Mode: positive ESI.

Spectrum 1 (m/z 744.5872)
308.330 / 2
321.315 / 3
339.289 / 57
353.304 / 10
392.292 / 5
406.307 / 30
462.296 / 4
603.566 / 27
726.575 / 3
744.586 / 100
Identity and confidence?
Level 3: related to PE O-40:2, with -C3H6 (-42.0470 Da). So [M+H]+ of C42H82NO7P. Likely change: C3H6 fewer (shorter chain). The link is tentative. RT 8.1 min.
Annotated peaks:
  744.586 precursor
  406.307 C21H45NO4P+
  392.292 C20H43NO4P+
  353.304 C22H41O3+
  339.289 C21H39O3+

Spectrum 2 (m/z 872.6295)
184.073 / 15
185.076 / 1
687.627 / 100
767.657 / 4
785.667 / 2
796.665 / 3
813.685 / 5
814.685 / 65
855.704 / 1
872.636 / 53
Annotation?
Ion C48H91NO10P+, likely [M+H]+ of C48H90NO10P; structure open. Likely class: Glycerophospholipids. Confidence 1.00. RT 8.0 min.
Annotated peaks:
  872.636 precursor
  687.627 C45H83O4+
  184.073 C5H15NO4P+

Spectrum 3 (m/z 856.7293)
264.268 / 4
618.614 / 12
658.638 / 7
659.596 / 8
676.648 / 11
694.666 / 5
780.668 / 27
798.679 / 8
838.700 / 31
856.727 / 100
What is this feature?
Not annotated. RT 8.2 min.

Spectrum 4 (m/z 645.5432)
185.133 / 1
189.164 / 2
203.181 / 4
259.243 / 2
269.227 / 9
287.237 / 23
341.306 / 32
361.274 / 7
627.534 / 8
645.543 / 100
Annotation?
Ion formula C41H73O5+; adduct and structure open. Likely class: Glycerolipids. Confidence 0.99. RT 8.1 min.
Annotated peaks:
  645.543 precursor
  627.534 C41H71O4+ loss of H2O
  361.274 C23H37O3+
  341.306 C21H41O3+
  287.237 C20H31O+
  269.227 C20H29+
  259.243 C19H31+
  203.181 C15H23+
  189.164 C14H21+
  185.133 C14H17+

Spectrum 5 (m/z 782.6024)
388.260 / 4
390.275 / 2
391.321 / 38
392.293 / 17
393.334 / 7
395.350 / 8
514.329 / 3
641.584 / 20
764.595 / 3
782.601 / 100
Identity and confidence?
[M+H]+ of C45H84NO7P. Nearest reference: PE O-40:4; the fit is partial. Compound class: ether phosphatidylethanolamine. RT 8.1 min.
Annotated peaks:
  782.601 precursor
  392.293 C20H43NO4P+
  391.321 C25H43O3+

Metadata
Sample origin: Mus musculus
Method: QTOF positive mode
Material: sciatic nerve
Time: 36 weeks of age
Genotype: wild type
Treatment: high-fat diet (54% kcal lard)
Strain: BKS (C57BLKS/J)
Dataset: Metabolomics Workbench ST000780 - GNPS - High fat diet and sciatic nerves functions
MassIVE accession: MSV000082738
